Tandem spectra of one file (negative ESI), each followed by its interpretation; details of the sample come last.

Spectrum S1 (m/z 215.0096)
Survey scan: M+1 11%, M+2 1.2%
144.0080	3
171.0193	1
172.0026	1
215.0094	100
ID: C10H3N2O4-; most likely C10H4N2O4 as [M-H]-. No structure assigned. Estimated probability 0.98. RT = 242 s.
Possible structures for C10H4N2O4 [M-H]- (probability): 0.49 pyrrolo[3,4-f]isoindole-1,3,5,7-tetrone, O=c1[nH]c(=O)c2cc3c(=O)[nH]c(=O)c3cc12; 0.11 pyrrolo[3,4-e]isoindole-1,3,6,8-tetrone, O=c1[nH]c(=O)c2c1ccc1c(=O)[nH]c(=O)c12; 0.04 3,5-diiminofuro[3,4-f][2]benzofuran-1,7-dione, N=c1oc(=O)c2cc3c(=O)oc(=N)c3cc12; 0.36 none of these

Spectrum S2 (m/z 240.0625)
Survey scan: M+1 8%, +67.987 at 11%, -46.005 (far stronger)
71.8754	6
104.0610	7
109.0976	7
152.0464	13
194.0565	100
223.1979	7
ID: Ion formula C9H10N3O5-; adduct and structure open. Estimated probability 0.92. RT = 344 s

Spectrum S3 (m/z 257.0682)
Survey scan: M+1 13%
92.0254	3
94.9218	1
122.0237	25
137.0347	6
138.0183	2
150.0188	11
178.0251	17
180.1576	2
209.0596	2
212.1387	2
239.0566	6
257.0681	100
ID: C12H9N4O3-; most likely C12H10N4O3 as [M-H]-. No structure assigned. Estimated probability 0.98. RT = 372 s.
Possible structures for C12H10N4O3 [M-H]- (probability): 0.19 N'-(4-nitrophenyl)pyridine-4-carbohydrazide, O=C(NNc1ccc([N+](=O)[O-])cc1)c1ccncc1; 0.13 N'-(4-nitrophenyl)pyridine-3-carbohydrazide, O=C(NNc1ccc([N+](=O)[O-])cc1)c1cccnc1; 0.09 N'-(4-nitrophenyl)pyridine-2-carbohydrazide, O=C(NNc1ccc([N+](=O)[O-])cc1)c1ccccn1; 0.59 none of these

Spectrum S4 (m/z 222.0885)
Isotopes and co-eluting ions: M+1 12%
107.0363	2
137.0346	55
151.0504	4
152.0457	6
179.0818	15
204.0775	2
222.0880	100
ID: C10H12N3O3-; most likely C10H13N3O3 as [M-H]-. No structure assigned. Class: Benzene and substituted derivatives. Estimated probability 0.98. RT = 484 s.
Possible structures for C10H13N3O3 [M-H]- (probability): 0.11 N'-(4-nitrophenyl)butanehydrazide, CCCC(=O)NNc1ccc([N+](=O)[O-])cc1; 0.05 2-methyl-N'-(3-nitrophenyl)propanehydrazide, CC(C)C(=O)NNc1cccc([N+](=O)[O-])c1; 0.03 CC(C)C(=O)NNc1ccc([N+](=O)[O-])cc1 (in silico); 0.81 none of these

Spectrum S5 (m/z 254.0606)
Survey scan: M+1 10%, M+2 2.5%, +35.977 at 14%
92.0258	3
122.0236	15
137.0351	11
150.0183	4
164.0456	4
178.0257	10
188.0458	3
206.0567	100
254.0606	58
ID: C10H12N3O3S-; most likely C10H13N3O3S as [M-H]-. No structure assigned. Estimated probability 0.91. RT = 488 s.
Possible structures for C10H13N3O3S [M-H]- (probability): 0.22 CSCCC(=O)NNc1ccc([N+](=O)[O-])cc1 (in silico); 0.78 none of these

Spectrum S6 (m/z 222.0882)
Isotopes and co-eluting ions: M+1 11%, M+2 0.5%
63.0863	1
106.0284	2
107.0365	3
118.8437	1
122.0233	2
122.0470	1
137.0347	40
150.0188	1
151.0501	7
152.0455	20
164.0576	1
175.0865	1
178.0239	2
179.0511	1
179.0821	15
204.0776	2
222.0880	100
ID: C10H12N3O3-; most likely C10H13N3O3 as [M-H]-. No structure assigned. Estimated probability 0.97. RT = 494 s.
Possible structures for C10H13N3O3 [M-H]- (probability): 0.11 N'-(4-nitrophenyl)butanehydrazide, CCCC(=O)NNc1ccc([N+](=O)[O-])cc1; 0.05 2-methyl-N'-(3-nitrophenyl)propanehydrazide, CC(C)C(=O)NNc1cccc([N+](=O)[O-])c1; 0.03 CC(C)C(=O)NNc1ccc([N+](=O)[O-])cc1 (in silico); 0.81 none of these

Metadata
Source: Homo sapiens
Mass spectrometer: Thermo Q Exactive HF hybrid Orbitrap
Method: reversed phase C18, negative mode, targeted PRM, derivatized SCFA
Clinical group: peanut allergy
Material: stool
Time: mid-childhood
This injection: chromatography: Reversed phase; Acquity BEH C18 (150 x 2mm, 1.7um); treatment: peanut allergy_mid-childhood
Study: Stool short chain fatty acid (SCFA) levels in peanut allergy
